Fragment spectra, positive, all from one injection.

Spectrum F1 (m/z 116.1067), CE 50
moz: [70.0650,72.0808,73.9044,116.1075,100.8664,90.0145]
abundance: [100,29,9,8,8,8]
label: ["C4H8N+ loss of C2H6O","C4H10N+ loss of C2H4O",null,"C6H14NO+ (precursor)",null,null]
Composition C6H14NO+; not identified further. (p = 1.00). It comes off at 8.1 min.

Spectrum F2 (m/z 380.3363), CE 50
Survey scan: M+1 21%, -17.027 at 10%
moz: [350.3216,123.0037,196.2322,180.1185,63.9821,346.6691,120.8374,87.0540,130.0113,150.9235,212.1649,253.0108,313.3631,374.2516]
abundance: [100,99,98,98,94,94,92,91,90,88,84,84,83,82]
Unassigned. It comes off at 8.1 min.

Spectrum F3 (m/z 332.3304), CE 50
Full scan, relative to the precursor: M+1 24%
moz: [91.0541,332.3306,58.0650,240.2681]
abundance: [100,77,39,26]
label: ["C7H7+","C23H42N+ (precursor)","C3H8N+","C16H34N+ loss of C7H8"]
[M]+ of C23H42N: Benzyl-dimethyl-tetradecylammonium, CCCCCCCCCCCCCC[N+](C)(C)Cc1ccccc1, or an isomer much like it. Class: Benzene and substituted derivatives. (p = 0.97). It comes off at 8.1 min.
Ranked candidates for C23H42N [M]+: Benzyl-dimethyl-tetradecylammonium, CCCCCCCCCCCCCC[N+](C)(C)Cc1ccccc1, p=0.97 | none of these, p=0.03

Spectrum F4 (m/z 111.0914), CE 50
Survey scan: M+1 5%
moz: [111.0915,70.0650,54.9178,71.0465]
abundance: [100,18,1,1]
label: ["C6H11N2+ (precursor)","C4H8N+ loss of C2H3N",null,null]
Composition C6H11N2+; not identified further. (p = 0.99). It comes off at 8.1 min.

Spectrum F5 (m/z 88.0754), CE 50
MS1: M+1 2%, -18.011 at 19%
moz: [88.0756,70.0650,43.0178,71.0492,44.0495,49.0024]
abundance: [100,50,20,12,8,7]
label: ["C4H10NO+ (precursor)","C4H8N+ loss of H2O","C2H3O+ loss of C2H7N","C4H7O+ loss of NH3","C2H6N+ loss of C2H4O",null]
C4H10NO+; most likely C4H9NO as [M+H]+. No structure assigned. (p = 0.94). It comes off at 8.1 min.
Ranked candidates for C4H9NO [M+H]+: 3-aminobutan-2-one, CC(=O)C(C)N, p=0.23 | 4-iminobutan-2-ol, CC(O)CC=N, p=0.03 | none of these, p=0.74

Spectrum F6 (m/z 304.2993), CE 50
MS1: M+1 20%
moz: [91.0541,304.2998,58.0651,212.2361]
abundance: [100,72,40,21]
label: ["C7H7+","C21H38N+ (precursor)","C3H8N+",null]
[M]+ of C21H38N: Benzododecinium, CCCCCCCCCCCC[N+](C)(C)Cc1ccccc1, or an isomer much like it. Class: Benzene and substituted derivatives. (p = 0.97). It comes off at 8.1 min.
Ranked candidates for C21H38N [M]+: Benzododecinium, CCCCCCCCCCCC[N+](C)(C)Cc1ccccc1, p=0.97 | none of these, p=0.03

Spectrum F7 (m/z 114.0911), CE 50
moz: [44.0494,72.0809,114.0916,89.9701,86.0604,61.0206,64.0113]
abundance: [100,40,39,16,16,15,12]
label: ["C2H6N+ loss of C4H6O","C4H10N+ loss of C2H2O","C6H12NO+ (precursor)",null,"C4H8NO+ loss of C2H4",null,null]
Composition C6H12NO+; not identified further. (p = 0.97). It comes off at 8.1 min.

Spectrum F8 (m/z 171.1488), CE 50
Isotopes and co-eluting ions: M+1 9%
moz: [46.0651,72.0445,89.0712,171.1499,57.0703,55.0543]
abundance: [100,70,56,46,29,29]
label: ["C2H8N+","C3H6NO+ loss of C6H13N","C3H9N2O+ loss of C6H10","C9H19N2O+ (precursor)","C4H9+","C4H7+"]
C9H19N2O+; most likely C9H18N2O as [M+H]+. No structure assigned. (p = 0.86). It comes off at 8.1 min.

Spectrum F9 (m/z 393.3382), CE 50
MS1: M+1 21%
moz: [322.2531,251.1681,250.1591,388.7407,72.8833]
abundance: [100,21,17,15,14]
No confident match or formula. It comes off at 8.1 min.

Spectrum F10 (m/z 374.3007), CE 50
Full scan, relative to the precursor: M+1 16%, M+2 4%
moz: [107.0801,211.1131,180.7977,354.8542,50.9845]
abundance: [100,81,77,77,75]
No annotation. It comes off at 8.1 min.

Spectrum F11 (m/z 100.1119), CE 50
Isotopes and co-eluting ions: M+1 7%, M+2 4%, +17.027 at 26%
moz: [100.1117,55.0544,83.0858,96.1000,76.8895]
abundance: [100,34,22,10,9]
label: ["C6H14N+ (precursor)","C4H7+ loss of C2H7N","C6H11+ loss of NH3",null,null]
Composition C6H14N+; not identified further. (p = 1.00). It comes off at 8.2 min.

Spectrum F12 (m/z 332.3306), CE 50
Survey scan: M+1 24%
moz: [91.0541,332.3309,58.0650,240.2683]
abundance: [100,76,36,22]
label: ["C7H7+","C23H42N+ (precursor)","C3H8N+","C16H34N+ loss of C7H8"]
Composition C23H42N+; not identified further. Class: Benzene and substituted derivatives. (p = 1.00). It comes off at 8.2 min.

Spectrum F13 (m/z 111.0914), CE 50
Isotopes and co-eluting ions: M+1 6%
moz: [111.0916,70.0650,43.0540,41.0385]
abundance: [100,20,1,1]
label: ["C6H11N2+ (precursor)","C4H8N+ loss of C2H3N","C3H7+ loss of C3H4N2","C3H5+ loss of C3H6N2"]
Composition C6H11N2+; not identified further. (p = 0.99). It comes off at 8.2 min.

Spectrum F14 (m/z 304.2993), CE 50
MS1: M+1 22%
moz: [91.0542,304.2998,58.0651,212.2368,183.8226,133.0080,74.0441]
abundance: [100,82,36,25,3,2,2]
label: ["C7H7+","C21H38N+ (precursor)","C3H8N+","C14H30N+ loss of C7H8",null,null,null]
Composition C21H38N+; not identified further. Class: Benzene and substituted derivatives. (p = 1.00). It comes off at 8.2 min.

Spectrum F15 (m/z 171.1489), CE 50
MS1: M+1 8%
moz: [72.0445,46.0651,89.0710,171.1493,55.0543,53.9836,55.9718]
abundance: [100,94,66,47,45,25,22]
label: ["C3H6NO+ loss of C6H13N","C2H8N+","C3H9N2O+ loss of C6H10","C9H19N2O+ (precursor)","C4H7+",null,null]
3-Cyclohexyl-1,1-dimethylurea, CN(C)C(=O)NC1CCCCC1; C9H18N2O, [M+H]+. No standard was run. Class: Organic carbonic acids and derivatives. (p = 0.90). It comes off at 8.2 min.
Ranked candidates for C9H18N2O [M+H]+: 3-Cyclohexyl-1,1-dimethylurea, CN(C)C(=O)NC1CCCCC1, p=0.90 | none of these, p=0.10

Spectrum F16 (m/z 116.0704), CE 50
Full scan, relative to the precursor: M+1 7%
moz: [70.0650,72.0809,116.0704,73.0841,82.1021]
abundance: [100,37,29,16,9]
label: ["C4H8N+ pyrrolinium (proline/pyrrolidine immonium)","C4H10N+ loss of CO2","C5H10NO2+ (precursor)",null,null]
Proline, O=C(O)C1CCCN1; C5H9NO2, [M+H]+. No standard was run. Class: Carboxylic acids and derivatives. (p = 0.94). It comes off at 8.2 min.
Ranked candidates for C5H9NO2 [M+H]+: Proline, O=C(O)C1CCCN1, p=0.94 | none of these, p=0.06

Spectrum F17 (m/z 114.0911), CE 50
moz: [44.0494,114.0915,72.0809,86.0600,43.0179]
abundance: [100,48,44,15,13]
label: ["C2H6N+ loss of C4H6O","C6H12NO+ (precursor)","C4H10N+ loss of C2H2O","C4H8NO+ loss of C2H4","C2H3O+ loss of C4H9N"]
Composition C6H12NO+; not identified further. (p = 0.97). It comes off at 8.2 min.

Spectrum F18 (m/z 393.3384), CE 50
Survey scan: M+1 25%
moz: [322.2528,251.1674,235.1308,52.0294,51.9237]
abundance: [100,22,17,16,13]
No annotation. It comes off at 8.2 min.

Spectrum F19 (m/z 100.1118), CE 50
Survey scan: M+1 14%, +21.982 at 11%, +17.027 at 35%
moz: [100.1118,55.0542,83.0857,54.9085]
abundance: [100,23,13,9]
label: ["C6H14N+ (precursor)","C4H7+ loss of C2H7N","C6H11+ loss of NH3",null]
Composition C6H14N+; not identified further. (p = 1.00). It comes off at 8.2 min.

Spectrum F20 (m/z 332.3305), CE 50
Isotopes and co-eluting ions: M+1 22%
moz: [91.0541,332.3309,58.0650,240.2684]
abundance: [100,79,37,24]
label: ["C7H7+","C23H42N+ (precursor)","C3H8N+","C16H34N+ loss of C7H8"]
[M]+ of C23H42N: Benzyl-dimethyl-tetradecylammonium, CCCCCCCCCCCCCC[N+](C)(C)Cc1ccccc1, or an isomer much like it. Class: Benzene and substituted derivatives. (p = 0.97). It comes off at 8.2 min.
Ranked candidates for C23H42N [M]+: Benzyl-dimethyl-tetradecylammonium, CCCCCCCCCCCCCC[N+](C)(C)Cc1ccccc1, p=0.97 | none of these, p=0.03

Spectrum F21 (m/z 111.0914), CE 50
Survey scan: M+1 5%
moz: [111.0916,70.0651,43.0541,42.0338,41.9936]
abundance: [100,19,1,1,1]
label: ["C6H11N2+ (precursor)","C4H8N+ loss of C2H3N","C3H7+ loss of C3H4N2","C2H4N+ loss of C4H7N",null]
Composition C6H11N2+; not identified further. (p = 0.99). It comes off at 8.3 min.

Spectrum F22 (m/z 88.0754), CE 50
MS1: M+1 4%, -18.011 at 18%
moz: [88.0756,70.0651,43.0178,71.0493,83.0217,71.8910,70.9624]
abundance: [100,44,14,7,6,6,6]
label: ["C4H10NO+ (precursor)","C4H8N+ loss of H2O","C2H3O+ loss of C2H7N","C4H7O+ loss of NH3",null,null,null]
C4H10NO+; most likely C4H9NO as [M+H]+. No structure assigned. (p = 0.93). It comes off at 8.3 min.
Ranked candidates for C4H9NO [M+H]+: 3-aminobutan-2-one, CC(=O)C(C)N, p=0.23 | 4-iminobutan-2-ol, CC(O)CC=N, p=0.03 | none of these, p=0.74

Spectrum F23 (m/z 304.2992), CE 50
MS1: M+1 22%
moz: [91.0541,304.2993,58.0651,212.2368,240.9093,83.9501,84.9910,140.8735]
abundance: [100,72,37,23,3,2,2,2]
label: ["C7H7+","C21H38N+ (precursor)","C3H8N+","C14H30N+ loss of C7H8",null,null,null,null]
Composition C21H38N+; not identified further. Class: Benzene and substituted derivatives. (p = 1.00). It comes off at 8.3 min.

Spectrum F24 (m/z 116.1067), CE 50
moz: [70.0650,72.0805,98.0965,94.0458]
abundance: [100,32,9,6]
label: ["C4H8N+ loss of C2H6O","C4H10N+ loss of C2H4O","C6H12N+ loss of H2O",null]
Composition C6H14NO+; not identified further. (p = 1.00). It comes off at 8.3 min.

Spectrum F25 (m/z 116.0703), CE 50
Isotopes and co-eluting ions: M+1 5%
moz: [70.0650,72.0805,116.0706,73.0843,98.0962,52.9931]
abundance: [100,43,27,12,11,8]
label: ["C4H8N+ pyrrolinium (proline/pyrrolidine immonium)","C4H10N+ loss of CO2","C5H10NO2+ (precursor)",null,null,null]
Proline, O=C(O)C1CCCN1; C5H9NO2, [M+H]+. No standard was run. Class: Carboxylic acids and derivatives. (p = 0.94). It comes off at 8.3 min.
Ranked candidates for C5H9NO2 [M+H]+: Proline, O=C(O)C1CCCN1, p=0.94 | none of these, p=0.06

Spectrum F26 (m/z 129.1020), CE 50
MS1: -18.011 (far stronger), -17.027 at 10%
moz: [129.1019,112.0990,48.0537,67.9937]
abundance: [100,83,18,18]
Composition C6H13N2O+; not identified further. (p = 0.97). It comes off at 8.3 min.

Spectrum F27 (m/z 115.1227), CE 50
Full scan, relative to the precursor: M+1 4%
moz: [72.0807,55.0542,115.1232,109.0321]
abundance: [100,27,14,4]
label: ["C4H10N+ loss of C2H5N","C4H7+ loss of C2H8N2","C6H15N2+ (precursor)",null]
Composition C6H15N2+; not identified further. (p = 1.00). It comes off at 8.3 min.

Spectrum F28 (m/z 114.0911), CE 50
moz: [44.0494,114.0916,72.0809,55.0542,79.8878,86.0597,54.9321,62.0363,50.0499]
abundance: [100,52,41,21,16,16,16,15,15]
label: ["C2H6N+ loss of C4H6O","C6H12NO+ (precursor)","C4H10N+ loss of C2H2O","C4H7+ loss of C2H5NO",null,"C4H8NO+ loss of C2H4",null,null,null]
Composition C6H12NO+; not identified further. (p = 0.97). It comes off at 8.3 min.

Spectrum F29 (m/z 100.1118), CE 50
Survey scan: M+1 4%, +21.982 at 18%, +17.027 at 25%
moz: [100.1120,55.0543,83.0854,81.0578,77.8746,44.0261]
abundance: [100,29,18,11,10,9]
label: ["C6H14N+ (precursor)","C4H7+ loss of C2H7N","C6H11+ loss of NH3",null,null,null]
Composition C6H14N+; not identified further. (p = 1.00). It comes off at 8.3 min.

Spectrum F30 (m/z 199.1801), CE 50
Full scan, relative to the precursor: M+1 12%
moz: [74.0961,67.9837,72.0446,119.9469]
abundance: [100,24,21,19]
label: ["C4H12N+",null,"C3H6NO+",null]
Composition C11H23N2O+; not identified further. (p = 0.92). It comes off at 8.3 min.

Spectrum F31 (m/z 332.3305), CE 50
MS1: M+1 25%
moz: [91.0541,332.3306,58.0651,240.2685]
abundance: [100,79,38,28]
label: ["C7H7+","C23H42N+ (precursor)","C3H8N+","C16H34N+ loss of C7H8"]
[M]+ of C23H42N: Benzyl-dimethyl-tetradecylammonium, CCCCCCCCCCCCCC[N+](C)(C)Cc1ccccc1, or an isomer much like it. Class: Benzene and substituted derivatives. (p = 0.97). It comes off at 8.3 min.
Ranked candidates for C23H42N [M]+: Benzyl-dimethyl-tetradecylammonium, CCCCCCCCCCCCCC[N+](C)(C)Cc1ccccc1, p=0.97 | none of these, p=0.03

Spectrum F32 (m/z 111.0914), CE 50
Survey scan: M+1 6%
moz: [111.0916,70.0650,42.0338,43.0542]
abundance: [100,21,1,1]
label: ["C6H11N2+ (precursor)","C4H8N+ loss of C2H3N","C2H4N+ loss of C4H7N","C3H7+ loss of C3H4N2"]
Composition C6H11N2+; not identified further. (p = 0.99). It comes off at 8.3 min.

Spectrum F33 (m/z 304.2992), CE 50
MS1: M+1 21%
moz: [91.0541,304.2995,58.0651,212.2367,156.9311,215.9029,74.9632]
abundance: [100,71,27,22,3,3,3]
label: ["C7H7+","C21H38N+ (precursor)","C3H8N+","C14H30N+ loss of C7H8",null,null,null]
Composition C21H38N+; not identified further. Class: Benzene and substituted derivatives. (p = 1.00). It comes off at 8.3 min.

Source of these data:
Mass spectrometer: Thermo Orbitrap Exploris 240
This injection: run type: blank
Project: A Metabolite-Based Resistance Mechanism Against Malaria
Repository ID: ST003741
